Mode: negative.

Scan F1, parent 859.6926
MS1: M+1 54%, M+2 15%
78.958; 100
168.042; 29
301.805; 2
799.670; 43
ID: Lipid: SM 42:1;O2 (C47H95N2O6P, [M+HCOO]-). RT = 7.8 min CE 40.

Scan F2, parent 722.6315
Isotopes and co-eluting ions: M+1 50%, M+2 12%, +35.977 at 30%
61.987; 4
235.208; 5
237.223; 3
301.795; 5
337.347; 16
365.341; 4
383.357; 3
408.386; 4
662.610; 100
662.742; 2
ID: Likely formula C42H81NO4 ([M+CH3COO]-, ion C44H84NO6-). Likely class: Fatty Acyls. RT = 7.8 min CE 40.

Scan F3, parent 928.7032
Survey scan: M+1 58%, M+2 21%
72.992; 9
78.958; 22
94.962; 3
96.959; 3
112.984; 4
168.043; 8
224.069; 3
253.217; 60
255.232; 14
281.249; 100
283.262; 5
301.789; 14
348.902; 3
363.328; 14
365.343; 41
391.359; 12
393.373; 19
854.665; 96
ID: Lipid: PC 42:2 (C50H96NO8P, [M+CH3COO]-). Only the total of carbons and double bonds is known. RT = 7.8 min CE 40.

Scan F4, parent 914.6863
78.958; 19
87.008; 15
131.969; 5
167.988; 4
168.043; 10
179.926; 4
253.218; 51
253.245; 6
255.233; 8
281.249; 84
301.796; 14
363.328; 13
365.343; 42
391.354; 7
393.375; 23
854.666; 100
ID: PC 42:2, C50H96NO8P, [M+HCOO]-; phosphatidylcholine by its class-specific fragments. Only the total of carbons and double bonds is known. RT = 7.9 min CE 40.

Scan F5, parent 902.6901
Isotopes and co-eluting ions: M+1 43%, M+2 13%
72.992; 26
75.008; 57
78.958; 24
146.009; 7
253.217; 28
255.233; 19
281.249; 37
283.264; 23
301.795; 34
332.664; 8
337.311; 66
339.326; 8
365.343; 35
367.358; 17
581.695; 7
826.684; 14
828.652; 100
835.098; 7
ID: Lipid: PC 40:1 (C48H94NO8P, [M+CH3COO]-). Sum composition; the individual chains are not resolved. RT = 7.9 min CE 40.

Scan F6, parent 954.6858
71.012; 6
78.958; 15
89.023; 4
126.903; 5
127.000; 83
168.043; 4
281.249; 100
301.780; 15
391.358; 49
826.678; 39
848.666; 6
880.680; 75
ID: Ion formula C51H97NNaO13-; adduct and structure open. Another ion of the same compound would help confirm this. RT = 7.9 min CE 40.

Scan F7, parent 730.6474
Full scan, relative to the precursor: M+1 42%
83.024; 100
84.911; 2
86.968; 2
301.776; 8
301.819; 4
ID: Unknown. RT = 8.0 min CE 40.

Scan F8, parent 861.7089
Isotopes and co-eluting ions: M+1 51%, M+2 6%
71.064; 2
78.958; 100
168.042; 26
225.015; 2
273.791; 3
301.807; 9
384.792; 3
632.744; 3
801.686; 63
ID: SM 42:0;O2, C47H97N2O6P, [M+HCOO]-; sphingomyelin by its class-specific fragments. Sum composition; the individual chains are not resolved. RT = 8.0 min CE 40.

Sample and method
Organism: Homo sapiens; Rickettsia parkeri
MS platform: Thermo Q Exactive HF hybrid Orbitrap
Treatment: Rickettsia parkeri infection
Material: A549 cells
Strain: A549
Time: 4 days
Project: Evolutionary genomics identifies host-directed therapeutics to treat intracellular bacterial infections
